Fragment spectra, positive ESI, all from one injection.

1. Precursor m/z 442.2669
70.0713 / 66
86.0956 / 173 = C5H12N+
116.0734 / 64
133.0596 / 127 = C4H9N2O3+
183.1460 / 68
185.1639 / 216 = C10H21N2O+
213.0855 / 317
214.1303 / 62 = C8H16N5O2+
223.0354 / 60 = C9H7N2O5+
227.0898 / 66 = C11H15O5+
230.1133 / 999 = C9H16N3O4+
231.1164 / 212
244.1265 / 214
285.9384 / 64
Interpretation: C20H36N5O6+; most likely C20H35N5O6 as [M+H]+. No structure assigned. Retention time: 1.6 min.
Structure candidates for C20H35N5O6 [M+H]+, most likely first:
  9% CCC(C)C(N)C(=O)NC(C(=O)N1CCCC1C(=O)NC(CC(N)=O)C(=O)O)C(C)C (in silico)
  6% CC(C)CC(N)C(=O)NC(C(=O)N1CCCC1C(=O)NC(CC(N)=O)C(=O)O)C(C)C (in silico)
  85% something else

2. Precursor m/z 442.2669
70.0644 / 140 = C4H8N+
86.0964 / 120 = C5H12N+
133.0632 / 54
173.1493 / 35
185.1636 / 174 = C10H21N2O+
213.0846 / 273
222.0277 / 34
230.1132 / 999 = C9H16N3O4+
231.1108 / 86
233.0692 / 94
244.1293 / 225 = C10H18N3O4+
Interpretation: C20H36N5O6+; most likely C20H35N5O6 as [M+H]+. No structure assigned. Retention time: 1.7 min.
Structure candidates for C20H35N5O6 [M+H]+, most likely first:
  9% CCC(C)C(N)C(=O)NC(C(=O)N1CCCC1C(=O)NC(CC(N)=O)C(=O)O)C(C)C (in silico)
  6% CC(C)CC(N)C(=O)NC(C(=O)N1CCCC1C(=O)NC(CC(N)=O)C(=O)O)C(C)C (in silico)
  85% something else

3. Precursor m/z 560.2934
86.1002 / 36
102.0557 / 35
185.0927 / 31
199.1047 / 46 = C4H15N4O5+
203.1006 / 331
204.1046 / 69
217.1173 / 999 = C9H17N2O4+
218.1227 / 90
231.0976 / 518 = C9H15N2O5+
232.0980 / 57
245.1207 / 39
330.2010 / 34
Interpretation: C24H42N5O10+; most likely C24H41N5O10 as [M+H]+. No structure assigned. Class: Polypeptides. Retention time: 2.1 min.
Structure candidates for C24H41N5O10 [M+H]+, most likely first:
  12% CCC(C)C(NC(=O)C(CCC(=O)O)NC(=O)C(N)C(C)O)C(=O)N1CCCC1C(=O)NC(C(=O)O)C(C)O (in silico)
  7% CC(C)CC(NC(=O)C(CCC(=O)O)NC(=O)C(N)C(C)O)C(=O)N1CCCC1C(=O)NC(C(=O)O)C(C)O (in silico)
  81% something else

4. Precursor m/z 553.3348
147.0755 / 158 = C5H11N2O3+
169.1328 / 69 = C9H17N2O+
183.1506 / 117 = C10H19N2O+
184.1036 / 94
211.1431 / 250 = C11H19N2O2+
212.1045 / 97
227.1039 / 99
229.1504 / 83
244.1269 / 999
245.1308 / 156
310.2080 / 91 = C11H28N5O5+
327.1790 / 57
343.1904 / 62
440.2436 / 68
Interpretation: C26H45N6O7+; most likely C26H44N6O7 as [M+H]+. No structure assigned. Retention time: 2.1 min.
Structure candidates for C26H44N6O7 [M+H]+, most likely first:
  30% CC(C)CC(N)C(=O)N1CCCC1C(=O)NC(C(=O)N1CCCC1C(=O)NC(CCC(N)=O)C(=O)O)C(C)C
  8% CCC(C)C(N)C(=O)N1CCCC1C(=O)NC(C(=O)N1CCCC1C(=O)NC(CCC(N)=O)C(=O)O)C(C)C (in silico)
  62% something else

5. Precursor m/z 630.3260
129.1042 / 49
147.0758 / 184 = C5H11N2O3+
183.1517 / 56
227.1054 / 140
240.1329 / 127
241.1327 / 67 = C15H17N2O+
244.1287 / 999
245.1285 / 287 = C14H17N2O2+
337.1877 / 63
359.2003 / 71
369.1909 / 64
387.1984 / 104
391.1931 / 154
630.3215 / 140 = C30H44N7O8+ (precursor)
Interpretation: C30H44N7O8+; most likely C30H43N7O8 as [M+H]+. No structure assigned. Class: Polypeptides. Retention time: 2.2 min.
Structure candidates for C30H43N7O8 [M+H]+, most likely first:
  23% NCCCCC(NC(=O)C1CCC(=O)N1)C(=O)NC(Cc1ccccc1)C(=O)N1CCCC1C(=O)NC(CCC(N)=O)C(=O)O (in silico)
  77% something else

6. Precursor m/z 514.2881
155.0797 / 535
169.1307 / 376
187.0728 / 135 = C7H11N2O4+
197.1290 / 325 = C10H17N2O2+
243.1329 / 279 = C11H19N2O4+
244.1263 / 156
254.1485 / 143
256.1306 / 175
284.1218 / 999
300.1451 / 157 = C14H22NO6+
302.1311 / 235
415.2178 / 978 = C18H31N4O7+ loss of C5H9NO
416.2143 / 193
514.2884 / 249 = C23H40N5O8+ (precursor)
Interpretation: C23H40N5O8+; most likely C23H39N5O8 as [M+H]+. No structure assigned. Retention time: 2.2 min.

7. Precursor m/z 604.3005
116.0700 / 224 = C5H10NO2+
136.0731 / 284
169.1349 / 493 = C9H17N2O+
197.1266 / 477
227.1006 / 399
233.1262 / 999
244.1302 / 158 = C10H18N3O4+
245.1148 / 240
261.1224 / 724
326.1700 / 618
342.1945 / 146
360.1926 / 528
441.2274 / 203
489.2297 / 382 = C24H33N4O7+
Interpretation: C29H42N5O9+; most likely C29H41N5O9 as [M+H]+. No structure assigned. Retention time: 2.3 min.
Structure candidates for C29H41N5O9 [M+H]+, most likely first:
  54% beta-casochemotide-1, CC(C)C(NC(=O)C1CCCN1C(=O)C(N)Cc1ccc(O)cc1)C(=O)NC(CCC(=O)O)C(=O)N1CCCC1C(=O)O
  46% something else

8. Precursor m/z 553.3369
183.1494 / 141 = C10H19N2O+
195.0768 / 91 = C9H11N2O3+
211.1438 / 208 = C11H19N2O2+
212.1022 / 460 = C9H14N3O3+
229.1543 / 999 = C11H21N2O3+
230.1544 / 114 = C15H20NO+
267.1334 / 88
308.1620 / 70 = C15H22N3O4+
309.1442 / 158 = C15H21N2O5+
325.1851 / 308
326.1772 / 70
343.1964 / 112
440.2487 / 224 = C20H34N5O6+
553.3315 / 123 = C26H45N6O7+ (precursor)
Interpretation: C26H45N6O7+; most likely C26H44N6O7 as [M+H]+. No structure assigned. Retention time: 2.4 min.

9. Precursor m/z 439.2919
70.0643 / 114 = C4H8N+
86.0992 / 65
155.1635 / 50
183.1492 / 646 = C10H19N2O+
184.1547 / 136
195.1087 / 80 = C5H15N4O4+
211.1430 / 749 = C11H19N2O2+
212.1486 / 50
229.1527 / 999 = C11H21N2O3+
230.1540 / 164
299.0856 / 48
324.2300 / 59 = C17H30N3O3+
326.2067 / 855 = C16H28N3O4+
327.2085 / 196
Interpretation: C22H39N4O5+; most likely C22H38N4O5 as [M+H]+. No structure assigned. Class: Polypeptides. Retention time: 2.4 min.
Structure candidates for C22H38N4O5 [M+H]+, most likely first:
  9% CC(C)CC(N)C(=O)N1CCCC1C(=O)N1CCCC1C(=O)NC(CC(C)C)C(=O)O
  7% CCC(C)C(N)C(=O)N1CCCC1C(=O)N1CCCC1C(=O)NC(CC(C)C)C(=O)O (in silico)
  4% CCC(C)C(NC(=O)C1CCCN1C(=O)C1CCCN1C(=O)C(N)CC(C)C)C(=O)O (in silico)
  4% CCC(C)C(N)C(=O)N1CCCC1C(=O)N1CCCC1C(=O)NC(C(=O)O)C(C)CC (in silico)
  76% something else

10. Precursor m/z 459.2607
70.0651 / 256 = C4H8N+
72.0810 / 99 = C4H10N+
167.1172 / 85 = C9H15N2O+
169.1330 / 449 = C9H17N2O+
171.1074 / 63
195.1064 / 96 = C5H15N4O4+
197.1326 / 302 = C15H17+
213.1074 / 66
238.0742 / 64
263.1384 / 999 = C14H19N2O3+
264.1415 / 174
283.1005 / 66 = C11H15N4O5+
360.1897 / 779 = C19H26N3O4+ loss of C5H9NO
361.1934 / 212
Interpretation: C24H35N4O5+; most likely C24H34N4O5 as [M+H]+. No structure assigned. Retention time: 2.4 min.
Structure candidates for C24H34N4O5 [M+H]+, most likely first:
  23% CC(C)C(N)C(=O)N1CCCC1C(=O)N1CCCC1C(=O)NC(Cc1ccccc1)C(=O)O (in silico)
  77% something else

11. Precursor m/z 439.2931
70.0661 / 109 = C4H8N+
86.0965 / 198 = C5H12N+
98.0585 / 86
126.0499 / 44
183.1491 / 474 = C10H19N2O+
184.1503 / 45
195.1120 / 53 = C10H15N2O2+
211.1428 / 277 = C11H19N2O2+
212.1499 / 46
229.1541 / 999 = C11H21N2O3+
230.1544 / 133 = C15H20NO+
326.2053 / 769 = C16H28N3O4+
327.2120 / 128
Interpretation: C22H39N4O5+; most likely C22H38N4O5 as [M+H]+. No structure assigned. Retention time: 2.4 min.
Structure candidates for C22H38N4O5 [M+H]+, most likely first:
  9% CC(C)CC(N)C(=O)N1CCCC1C(=O)N1CCCC1C(=O)NC(CC(C)C)C(=O)O
  7% CCC(C)C(N)C(=O)N1CCCC1C(=O)N1CCCC1C(=O)NC(CC(C)C)C(=O)O (in silico)
  4% CCC(C)C(NC(=O)C1CCCN1C(=O)C1CCCN1C(=O)C(N)CC(C)C)C(=O)O (in silico)
  4% CCC(C)C(N)C(=O)N1CCCC1C(=O)N1CCCC1C(=O)NC(C(=O)O)C(C)CC (in silico)
  76% something else

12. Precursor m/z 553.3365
167.0820 / 128 = C8H11N2O2+
183.1477 / 186
211.1441 / 285 = C11H19N2O2+
212.1011 / 576
213.1069 / 94
229.1553 / 999 = C11H21N2O3+
230.1533 / 222 = C15H20NO+
308.1650 / 202
309.1449 / 204 = C15H21N2O5+
325.1888 / 280 = C15H25N4O4+
326.1754 / 243
343.1988 / 232
440.2498 / 265
441.2373 / 107
Interpretation: C26H45N6O7+; most likely C26H44N6O7 as [M+H]+. No structure assigned. Retention time: 2.4 min.

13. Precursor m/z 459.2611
70.0691 / 43
98.0612 / 85 = C5H8NO+
166.0801 / 32
169.1329 / 295 = C9H17N2O+
170.1361 / 79
195.1066 / 61 = C5H15N4O4+
197.1273 / 146 = C10H17N2O2+
229.1496 / 52
263.1369 / 999
264.1422 / 135
360.1902 / 828 = C19H26N3O4+ loss of C5H9NO
361.1920 / 194
362.2061 / 36
Interpretation: C24H35N4O5+; most likely C24H34N4O5 as [M+H]+. No structure assigned. Class: Polypeptides. Retention time: 2.4 min.
Structure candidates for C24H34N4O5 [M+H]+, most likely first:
  23% CC(C)C(N)C(=O)N1CCCC1C(=O)N1CCCC1C(=O)NC(Cc1ccccc1)C(=O)O (in silico)
  77% something else

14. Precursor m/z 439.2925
70.0682 / 86
86.0971 / 88 = C5H12N+
98.0596 / 83 = C5H8NO+
116.0692 / 33
155.1575 / 31
183.1486 / 447 = C10H19N2O+
184.1514 / 101
195.1140 / 50 = C10H15N2O2+
211.1424 / 346
212.1457 / 36
229.1538 / 999 = C11H21N2O3+
230.1587 / 108
326.2073 / 831 = C16H28N3O4+
327.2070 / 142 = C20H27N2O2+
Interpretation: C22H39N4O5+; most likely C22H38N4O5 as [M+H]+. No structure assigned. Class: Polypeptides. Retention time: 2.5 min.
Structure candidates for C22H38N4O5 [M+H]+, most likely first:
  9% CC(C)CC(N)C(=O)N1CCCC1C(=O)N1CCCC1C(=O)NC(CC(C)C)C(=O)O
  7% CCC(C)C(N)C(=O)N1CCCC1C(=O)N1CCCC1C(=O)NC(CC(C)C)C(=O)O (in silico)
  4% CCC(C)C(NC(=O)C1CCCN1C(=O)C1CCCN1C(=O)C(N)CC(C)C)C(=O)O (in silico)
  4% CCC(C)C(N)C(=O)N1CCCC1C(=O)N1CCCC1C(=O)NC(C(=O)O)C(C)CC (in silico)
  76% something else

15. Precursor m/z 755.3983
86.0955 / 113 = C5H12N+
167.0813 / 107 = C8H11N2O2+
184.1071 / 127 = C8H14N3O2+
212.1018 / 919 = C9H14N3O3+
213.1027 / 61
229.1547 / 999 = C11H21N2O3+
230.1583 / 72
309.1472 / 81
316.1488 / 90
326.1739 / 67
343.1974 / 61
413.2047 / 62
440.2487 / 739
441.2530 / 126
Interpretation: C33H55N8O12+; most likely C33H54N8O12 as [M+H]+. No structure assigned. Retention time: 2.5 min.

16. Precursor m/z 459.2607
70.0682 / 122
167.1184 / 85 = C9H15N2O+
169.1298 / 281
170.1398 / 81
195.1141 / 87 = C10H15N2O2+
197.1258 / 188 = C5H17N4O4+
199.1341 / 55 = C11H19O3+
243.1663 / 51
245.1326 / 58 = C19H17+
251.1401 / 48
263.1393 / 999 = C14H19N2O3+
264.1418 / 133
360.1921 / 837 = C19H26N3O4+ loss of C5H9NO
361.1918 / 89 = C23H25N2O2+ loss of CH10N2O3
Interpretation: C24H35N4O5+; most likely C24H34N4O5 as [M+H]+. No structure assigned. Class: Polypeptides. Retention time: 2.5 min.
Structure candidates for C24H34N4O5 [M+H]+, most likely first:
  23% CC(C)C(N)C(=O)N1CCCC1C(=O)N1CCCC1C(=O)NC(Cc1ccccc1)C(=O)O (in silico)
  77% something else

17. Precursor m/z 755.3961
167.0851 / 62 = C13H11+
212.1018 / 762 = C9H14N3O3+
226.1170 / 88
229.1522 / 999
230.1579 / 66
316.1470 / 95
423.2228 / 55
440.2545 / 674
441.2507 / 94
472.2402 / 98
483.2634 / 55
510.2341 / 54
527.2348 / 74
578.4366 / 54
Interpretation: C33H55N8O12+; most likely C33H54N8O12 as [M+H]+. No structure assigned. Retention time: 2.5 min.

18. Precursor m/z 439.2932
70.0674 / 151
86.0976 / 102 = C5H12N+
98.0595 / 43 = C5H8NO+
116.0715 / 143 = C5H10NO2+
183.1485 / 989 = C10H19N2O+
184.1497 / 78
211.1441 / 999 = C11H19N2O2+
212.1487 / 120
229.1532 / 297 = C11H21N2O3+
324.2196 / 55
325.2278 / 44 = C21H29N2O+
326.2068 / 189 = C16H28N3O4+
327.2100 / 57
Interpretation: C22H39N4O5+; most likely C22H38N4O5 as [M+H]+. No structure assigned. Class: Polypeptides. Retention time: 2.6 min.
Structure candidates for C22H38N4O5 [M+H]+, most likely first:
  7% CC(C)CC(N)C(=O)N1CCCC1C(=O)NC(CC(C)C)C(=O)N1CCCC1C(=O)O (in silico)
  4% CCC(C)C(N)C(=O)N1CCCC1C(=O)NC(CC(C)C)C(=O)N1CCCC1C(=O)O (in silico)
  3% CCC(C)C(NC(=O)C1CCCN1C(=O)C(N)CC(C)C)C(=O)N1CCCC1C(=O)O (in silico)
  86% something else

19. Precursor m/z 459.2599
70.0661 / 114 = C4H8N+
132.0827 / 51
166.0807 / 70 = C4H12N3O4+
169.1326 / 331 = C9H17N2O+
170.1366 / 54
197.1295 / 131 = C10H17N2O2+
245.1283 / 58 = C14H17N2O2+
251.1325 / 74 = C8H19N4O5+
263.1376 / 999
264.1434 / 209
291.6802 / 55
360.1885 / 637 = C19H26N3O4+ loss of C5H9NO
361.1955 / 194
364.2169 / 52
Interpretation: C24H35N4O5+; most likely C24H34N4O5 as [M+H]+. No structure assigned. Class: Polypeptides. Retention time: 2.6 min.
Structure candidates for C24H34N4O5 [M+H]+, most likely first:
  23% CC(C)C(N)C(=O)N1CCCC1C(=O)N1CCCC1C(=O)NC(Cc1ccccc1)C(=O)O (in silico)
  77% something else

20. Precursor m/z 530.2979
70.0649 / 46 = C4H8N+
116.0736 / 46
120.0824 / 107 = C8H10N+
127.0889 / 53
155.0800 / 230
183.1519 / 75
217.1322 / 163 = C13H17N2O+
229.1528 / 999 = C11H21N2O3+
245.1272 / 47
284.1350 / 60 = C11H18N5O4+
286.1758 / 180 = C13H24N3O4+
302.1549 / 68
383.2256 / 240
384.2400 / 47 = C21H30N5O2+
Interpretation: C27H40N5O6+; most likely C27H39N5O6 as [M+H]+. No structure assigned. Class: Polypeptides. Retention time: 2.6 min.
Structure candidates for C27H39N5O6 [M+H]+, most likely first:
  30% CCC(C)C(NC(=O)C1CCCN1C(=O)CNC(=O)C1CCCN1C(=O)C(N)Cc1ccccc1)C(=O)O
  7% CC(C)CC(NC(=O)C1CCCN1C(=O)CNC(=O)C1CCCN1C(=O)C(N)Cc1ccccc1)C(=O)O (in silico)
  63% something else

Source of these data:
Organism or sample type: Pseudomonas aeruginosa
MS platform: microTOF LC
Genotype: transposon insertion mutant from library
Extract: ethyl acetate/methanol
Strain: PA14
Project: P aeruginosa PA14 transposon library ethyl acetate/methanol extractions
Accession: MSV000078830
